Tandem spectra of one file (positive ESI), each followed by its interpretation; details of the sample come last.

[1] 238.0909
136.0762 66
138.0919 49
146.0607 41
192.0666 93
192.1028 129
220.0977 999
No confident match or formula. Collision energy 30.

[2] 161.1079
44.0497 53 C2H6N+
69.0338 9
69.0701 34 C5H9+ (C5H4N2 lost)
72.0449 10
90.0553 27
91.0586 10
98.0604 9
101.0601 17
105.0703 26 C8H9+ (C2H4N2 lost)
115.0870 8
115.1315 8
116.0712 24
117.0698 9 C9H9+ (CH4N2 lost)
119.0860 13 C9H11+ (CH2N2 lost)
133.0644 38
133.0767 16 C8H9N2+ (C2H4 lost)
133.1017 12
143.0497 20
143.0907 10
144.0662 26
144.0815 106 C10H10N+ (NH3 lost)
161.1080 999 C10H13N2+ precursor
C10H13N2+; most likely C10H12N2 as [M+H]+. No structure assigned. (p = 0.90). Collision energy 20.
Structure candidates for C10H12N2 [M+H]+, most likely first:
- Tryptamine, NCCc1c[nH]c2ccccc12 0.21
- tolazoline, c1ccc(CC2=NCCN2)cc1 0.05
- something else 0.74

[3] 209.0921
70.0655 50 C4H8N+
87.0444 999 C4H7O2+
109.0764 100 C6H9N2+
110.0717 44
123.0922 875 C7H11N2+ (C3H2O3 lost)
181.0980 69 C9H13N2O2+ (CO lost)
186.0620 65
191.0822 250 C10H11N2O2+ (H2O lost)
209.0928 525 C10H13N2O3+ precursor
Ion formula probably C10H13N2O3+. (p = 0.77). Collision energy 30.

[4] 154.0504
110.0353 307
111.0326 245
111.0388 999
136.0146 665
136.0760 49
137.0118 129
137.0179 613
No annotation. Collision energy 40.

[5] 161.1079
44.0497 74 C2H6N+
69.0702 999 C5H9+ (C5H4N2 lost)
97.0651 62
133.0689 358
144.0663 82
144.0810 40 C10H10N+ (NH3 lost)
161.1080 643 C10H13N2+ precursor
C10H13N2+; most likely C10H12N2 as [M+H]+. No structure assigned. (p = 0.97). Collision energy 20.
Structure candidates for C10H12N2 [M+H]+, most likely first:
- tolazoline, c1ccc(CC2=NCCN2)cc1 0.16
- Tryptamine, NCCc1c[nH]c2ccccc12 0.03
- something else 0.81

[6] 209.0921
55.0544 158 C4H7+
59.0495 50 C3H7O+
70.0654 64 C4H8N+
83.0494 46 C5H7O+
87.0444 84 C4H7O2+
101.0601 301 C5H9O2+
109.0764 999 C6H9N2+
121.0654 52 C8H9O+ (C2H4N2O2 lost)
123.0921 163 C7H11N2+ (C3H2O3 lost)
137.0462 74
145.0241 47
163.0872 47 C9H11N2O+ (CH2O2 lost)
181.0979 114 C9H13N2O2+ (CO lost)
191.0823 90 C10H11N2O2+ (H2O lost)
191.1187 101
192.0661 99 C10H10NO3+ (NH3 lost)
209.0929 473 C10H13N2O3+ precursor
C10H13N2O3+; most likely C10H12N2O3 as [M+H]+. No structure assigned. (p = 0.79). Collision energy 30.

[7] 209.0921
70.0654 73 C4H8N+
87.0443 999 C4H7O2+
101.0600 42 C5H9O2+
109.0764 115 C6H9N2+
110.0716 48
123.0921 936 C7H11N2+ (C3H2O3 lost)
163.0869 42 C9H11N2O+ (CH2O2 lost)
181.0977 83 C9H13N2O2+ (CO lost)
186.0619 89
191.0821 309 C10H11N2O2+ (H2O lost)
191.1182 41
209.0925 645 C10H13N2O3+ precursor
Ion formula probably C10H13N2O3+. (p = 0.77). Collision energy 30.

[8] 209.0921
55.0544 131 C4H7+
70.0654 145 C4H8N+
83.0494 83 C5H7O+
86.0604 88 C4H8NO+
87.0444 171 C4H7O2+
101.0600 321 C5H9O2+
109.0764 751 C6H9N2+
118.0325 85
121.0654 92 C8H9O+ (C2H4N2O2 lost)
123.0922 439 C7H11N2+ (C3H2O3 lost)
137.0464 172
145.0243 179
163.0872 97 C9H11N2O+ (CH2O2 lost)
164.0714 97 C9H10NO2+ (CH3NO lost)
166.0870 102 C9H12NO2+ (HNCO lost)
177.0554 86
181.0977 262 C9H13N2O2+ (CO lost)
191.0709 126
191.0822 199 C10H11N2O2+ (H2O lost)
191.1187 175
192.0663 184 C10H10NO3+ (NH3 lost)
209.0929 999 C10H13N2O3+ precursor
C10H13N2O3+; most likely C10H12N2O3 as [M+H]+. No structure assigned. (p = 0.83). Collision energy 30.

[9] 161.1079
44.0497 50 C2H6N+
69.0701 999 C5H9+ (C5H4N2 lost)
97.0651 75
133.0689 363
144.0661 52
144.0812 54 C10H10N+ (NH3 lost)
161.1079 609 C10H13N2+ precursor
C10H13N2+; most likely C10H12N2 as [M+H]+. No structure assigned. (p = 0.97). Collision energy 20.
Structure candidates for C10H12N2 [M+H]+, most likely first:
- tolazoline, c1ccc(CC2=NCCN2)cc1 0.16
- Tryptamine, NCCc1c[nH]c2ccccc12 0.03
- something else 0.81

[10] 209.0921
70.0654 106 C4H8N+
94.0655 269 C6H8N+
101.0600 127 C5H9O2+
109.0764 376 C6H9N2+
136.0760 138 C8H10NO+ (C2H3NO2 lost)
137.1078 999 C8H13N2+ (C2O3 lost)
146.0608 125 C9H8NO+ (CH5NO2 lost)
163.0953 264
181.0977 101 C9H13N2O2+ (CO lost)
191.0822 115 C10H11N2O2+ (H2O lost)
191.1183 132
192.0663 187 C10H10NO3+ (NH3 lost)
209.0928 620 C10H13N2O3+ precursor
Ion formula probably C10H13N2O3+. (p = 0.78). Collision energy 30.

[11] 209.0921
70.0654 56 C4H8N+
87.0443 999 C4H7O2+
109.0764 93 C6H9N2+
123.0921 909 C7H11N2+ (C3H2O3 lost)
181.0979 80 C9H13N2O2+ (CO lost)
186.0619 55
191.0821 243 C10H11N2O2+ (H2O lost)
209.0927 535 C10H13N2O3+ precursor
Ion formula probably C10H13N2O3+. (p = 0.77). Collision energy 30.

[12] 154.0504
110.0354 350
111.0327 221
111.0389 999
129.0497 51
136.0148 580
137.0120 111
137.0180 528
Unassigned. Collision energy 40.

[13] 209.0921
94.0654 333 C6H8N+
101.0600 212 C5H9O2+
109.0764 335 C6H9N2+
110.0719 112
136.0761 223 C8H10NO+ (C2H3NO2 lost)
137.1078 999 C8H13N2+ (C2O3 lost)
146.0607 125 C9H8NO+ (CH5NO2 lost)
163.0872 132 C9H11N2O+ (CH2O2 lost)
163.0953 310
181.0977 146 C9H13N2O2+ (CO lost)
191.0822 169 C10H11N2O2+ (H2O lost)
191.1186 189
192.0660 220 C10H10NO3+ (NH3 lost)
209.0929 973 C10H13N2O3+ precursor
Ion formula probably C10H13N2O3+. (p = 0.78). Collision energy 30.

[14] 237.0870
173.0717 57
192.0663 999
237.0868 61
No annotation. Collision energy 30.

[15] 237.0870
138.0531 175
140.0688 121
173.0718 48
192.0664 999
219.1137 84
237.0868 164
Not annotated. Collision energy 30.

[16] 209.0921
70.0654 111 C4H8N+
87.0444 999 C4H7O2+
101.0601 59 C5H9O2+
109.0764 153 C6H9N2+
110.0717 70
121.0654 51 C8H9O+ (C2H4N2O2 lost)
123.0922 979 C7H11N2+ (C3H2O3 lost)
149.0713 45 C8H9N2O+ (C2H4O2 lost)
164.1187 55
168.0515 71
179.0821 42 C9H11N2O2+ (CH2O lost)
181.0980 126 C9H13N2O2+ (CO lost)
186.0620 135
191.0822 493 C10H11N2O2+ (H2O lost)
191.1182 55
209.0927 877 C10H13N2O3+ precursor
The ion is C10H13N2O3+. (p = 0.90). Collision energy 30.

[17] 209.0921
55.0544 45 C4H7+
70.0655 97 C4H8N+
72.0810 39 C4H10N+
84.0810 38 C5H10N+
87.0444 867 C4H7O2+
101.0600 77 C5H9O2+
109.0765 201 C6H9N2+
110.0717 86
121.0652 37 C8H9O+ (C2H4N2O2 lost)
123.0922 921 C7H11N2+ (C3H2O3 lost)
137.1077 47 C8H13N2+ (C2O3 lost)
163.0868 56 C9H11N2O+ (CH2O2 lost)
163.0951 46
164.1182 53
168.0513 73
179.0821 56 C9H11N2O2+ (CH2O lost)
181.0979 134 C9H13N2O2+ (CO lost)
186.0618 216
191.0822 577 C10H11N2O2+ (H2O lost)
191.1182 42
209.0927 999 C10H13N2O3+ precursor
The ion is C10H13N2O3+. (p = 0.90). Collision energy 30.

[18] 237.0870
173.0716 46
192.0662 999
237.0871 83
No annotation. Collision energy 30.

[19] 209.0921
55.0545 38 C4H7+
70.0655 69 C4H8N+
71.0494 35 C4H7O+
94.0655 142 C6H8N+
101.0601 89 C5H9O2+
109.0764 152 C6H9N2+
110.0717 93
136.0763 70 C8H10NO+ (C2H3NO2 lost)
137.1079 232 C8H13N2+ (C2O3 lost)
139.0510 50 C6H7N2O2+ (C4H6O lost)
146.0607 67 C9H8NO+ (CH5NO2 lost)
150.0557 41 C8H8NO2+ (C2H5NO lost)
163.0770 47
163.0872 73 C9H11N2O+ (CH2O2 lost)
163.0955 75
164.1189 74
181.0979 90 C9H13N2O2+ (CO lost)
191.0712 47
191.0823 152 C10H11N2O2+ (H2O lost)
191.1185 88
192.0663 108 C10H10NO3+ (NH3 lost)
209.0931 999 C10H13N2O3+ precursor
Ion formula probably C10H13N2O3+. (p = 0.85). Collision energy 30.

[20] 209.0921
70.0655 80 C4H8N+
87.0444 999 C4H7O2+
101.0601 50 C5H9O2+
109.0765 128 C6H9N2+
110.0718 51
123.0921 947 C7H11N2+ (C3H2O3 lost)
164.1190 58
168.0511 48
181.0980 94 C9H13N2O2+ (CO lost)
186.0621 102
191.0822 391 C10H11N2O2+ (H2O lost)
191.1185 52
209.0927 747 C10H13N2O3+ precursor
The ion is C10H13N2O3+. (p = 0.90). Collision energy 30.

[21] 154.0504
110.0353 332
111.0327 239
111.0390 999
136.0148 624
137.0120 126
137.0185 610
No confident match or formula. Collision energy 40.

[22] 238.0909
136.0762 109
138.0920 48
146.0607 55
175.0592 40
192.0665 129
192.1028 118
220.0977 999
No confident match or formula. Collision energy 30.

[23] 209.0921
94.0655 256 C6H8N+
101.0600 159 C5H9O2+
109.0764 311 C6H9N2+
136.0762 160 C8H10NO+ (C2H3NO2 lost)
137.1079 999 C8H13N2+ (C2O3 lost)
146.0604 95 C9H8NO+ (CH5NO2 lost)
163.0872 119 C9H11N2O+ (CH2O2 lost)
163.0954 247
181.0978 101 C9H13N2O2+ (CO lost)
191.0823 116 C10H11N2O2+ (H2O lost)
191.1186 109
192.0662 228 C10H10NO3+ (NH3 lost)
194.1060 93
209.0930 731 C10H13N2O3+ precursor
Ion formula probably C10H13N2O3+. (p = 0.78). Collision energy 30.

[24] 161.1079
44.0496 46 C2H6N+
69.0702 844 C5H9+ (C5H4N2 lost)
90.0553 42
97.0651 52
133.0691 312
144.0663 64
144.0814 125 C10H10N+ (NH3 lost)
161.1079 999 C10H13N2+ precursor
C10H13N2+; most likely C10H12N2 as [M+H]+. No structure assigned. (p = 0.96). Collision energy 20.
Structure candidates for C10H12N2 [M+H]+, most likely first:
- tolazoline, c1ccc(CC2=NCCN2)cc1 0.16
- Tryptamine, NCCc1c[nH]c2ccccc12 0.03
- something else 0.81

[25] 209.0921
70.0654 43 C4H8N+
87.0443 999 C4H7O2+
109.0763 102 C6H9N2+
123.0921 999 C7H11N2+ (C3H2O3 lost)
181.0978 85 C9H13N2O2+ (CO lost)
186.0620 51
191.0822 220 C10H11N2O2+ (H2O lost)
209.0927 514 C10H13N2O3+ precursor
Ion formula probably C10H13N2O3+. (p = 0.77). Collision energy 30.

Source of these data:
Instrument: Thermo Orbitrap Exploris 480
This injection: clinical group: ME/CFS patient; extract: 50% methanol, C18 solid phase extraction; material: feces; sample source: Fecal sample; chromatography: Reversed phase; CORTECS UPLC T3 (50 x 2.1mm, 1.6um); condition: MECFS
Study: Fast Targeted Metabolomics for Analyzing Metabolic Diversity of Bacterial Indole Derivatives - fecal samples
